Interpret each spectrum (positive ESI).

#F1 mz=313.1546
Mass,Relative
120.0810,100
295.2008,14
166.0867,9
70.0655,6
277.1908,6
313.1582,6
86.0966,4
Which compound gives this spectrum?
Phe-Phe, NC(Cc1ccccc1)C(=O)NC(Cc1ccccc1)C(=O)O or a close isomer (C18H20N2O3, [M+H]+). Class: Carboxylic acids and derivatives. (p = 0.92). Retention 2.9 min.
Candidates for C18H20N2O3 [M+H]+, with the chance of each: Phe-Phe, NC(Cc1ccccc1)C(=O)NC(Cc1ccccc1)C(=O)O 0.92; something else 0.08
Peak assignments: 70.0655 C4H8N+; 86.0966 C5H12N+; 120.0810 C8H10N+; 166.0867 C9H12NO2+; 313.1582 precursor

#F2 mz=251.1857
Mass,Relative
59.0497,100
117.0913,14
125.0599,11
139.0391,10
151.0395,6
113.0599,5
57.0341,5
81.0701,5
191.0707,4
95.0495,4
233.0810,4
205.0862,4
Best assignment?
Ion C12H27O5+, likely [M+H]+ of C12H26O5; structure open. (p = 0.94). Retention 2.9 min.
Candidates for C12H26O5 [M+H]+, with the chance of each: Tetrapropylene glycol, CC(O)COC(C)COC(C)COC(C)CO 0.48; CC(O)COCC(C)OC(C)COCC(C)O 0.05; 1-[2-[2-(2-hydroxypropoxy)propoxy]propoxy]propan-2-ol, CC(O)COCC(C)OCC(C)OCC(C)O 0.04; CC(O)COC(C)COCC(C)OCC(C)O 0.04; something else 0.39
Peak assignments: 57.0341 C3H5O+; 59.0497 C3H7O+; 81.0701 C6H9+; 95.0495 C6H7O+; 113.0599 C6H9O2+; 117.0913 C6H13O2+; 125.0599 C7H9O2+

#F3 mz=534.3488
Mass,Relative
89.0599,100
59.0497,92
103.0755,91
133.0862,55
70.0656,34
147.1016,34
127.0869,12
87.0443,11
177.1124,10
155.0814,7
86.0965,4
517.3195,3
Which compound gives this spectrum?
The ion is C23H52NO12+. (p = 0.99). Retention 3.2 min.
Peak assignments: 59.0497 C3H7O+; 87.0443 C4H7O2+; 89.0599 C4H9O2+; 103.0755 C5H11O2+; 133.0862 C6H13O3+; 147.1016 C7H15O3+; 177.1124 C8H17O4+

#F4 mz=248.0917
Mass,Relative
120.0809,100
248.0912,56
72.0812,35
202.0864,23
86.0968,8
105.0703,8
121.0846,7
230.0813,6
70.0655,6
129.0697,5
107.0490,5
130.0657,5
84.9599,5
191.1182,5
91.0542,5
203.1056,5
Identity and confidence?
Ion C13H14NO4+, likely [M+H]+ of C13H13NO4; structure open. Class: Carboxylic acids and derivatives. (p = 0.70). Retention 3.2 min.
Candidates, with the chance of each: O=CC=CC(=O)NC(Cc1ccccc1)C(=O)O as [M+H]+ (in silico) 0.15; N-succinyl-phenylalanine, O=C(O)CCC(=O)NC(Cc1ccccc1)C(=O)O as [M+H-H2O]+ 0.11; something else 0.74
Peak assignments: 70.0655 C4H8N+; 91.0542 C7H7+; 105.0703 C8H9+; 107.0490 C7H7O+; 120.0809 C8H10N+; 129.0697 C10H9+; 130.0657 C9H8N+; 202.0864 C12H12NO2+ (CH2O2 lost); 230.0813 C13H12NO3+ (H2O lost); 248.0912 precursor

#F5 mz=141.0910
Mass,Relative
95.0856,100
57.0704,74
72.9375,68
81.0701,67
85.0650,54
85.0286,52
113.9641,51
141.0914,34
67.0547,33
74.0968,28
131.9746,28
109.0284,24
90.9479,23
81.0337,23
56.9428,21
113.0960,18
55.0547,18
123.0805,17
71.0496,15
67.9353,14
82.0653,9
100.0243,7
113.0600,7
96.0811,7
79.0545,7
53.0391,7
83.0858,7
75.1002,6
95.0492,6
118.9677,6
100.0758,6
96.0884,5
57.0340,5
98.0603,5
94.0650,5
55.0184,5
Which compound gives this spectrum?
The ion is C8H13O2+. (p = 1.00). Retention 3.2 min.
Candidates for C8H14O3 [M+H-H2O]+, with the chance of each: 4-keto-n-caprylic acid, CCCCC(=O)CCC(=O)O 0.31; something else 0.69
Peak assignments: 53.0391 C4H5+ (C4H8O2 lost); 55.0184 C3H3O+ (C5H10O lost); 55.0547 C4H7+ (C4H6O2 lost); 57.0340 C3H5O+ (C5H8O lost); 57.0704 C4H9+ (C4H4O2 lost); 67.0547 C5H7+ (C3H6O2 lost); 71.0496 C4H7O+ (C4H6O lost); 79.0545 C6H7+ (C2H6O2 lost); 81.0337 C5H5O+ (C3H8O lost); 81.0701 C6H9+ (C2H4O2 lost); 83.0858 C6H11+ (C2H2O2 lost); 85.0286 C4H5O2+ (C4H8 lost); 85.0650 C5H9O+ (C3H4O lost); 95.0492 C6H7O+ (C2H6O lost); 95.0856 C7H11+ (CH2O2 lost); 113.0600 C6H9O2+ (C2H4 lost); 113.0960 C7H13O+ (CO lost); 123.0805 C8H11O+ (H2O lost); 141.0914 precursor

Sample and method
Organism: Homo sapiens
MS platform: Q Exactive
Preparation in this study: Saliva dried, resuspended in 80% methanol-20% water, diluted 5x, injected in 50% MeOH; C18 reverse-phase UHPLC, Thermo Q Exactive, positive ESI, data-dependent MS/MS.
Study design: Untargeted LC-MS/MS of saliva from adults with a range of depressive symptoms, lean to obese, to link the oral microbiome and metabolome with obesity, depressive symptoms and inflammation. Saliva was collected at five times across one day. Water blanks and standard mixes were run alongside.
Time: waking
Material: saliva
Extract: 80% methanol
Title: SEED - Saliva Dataset
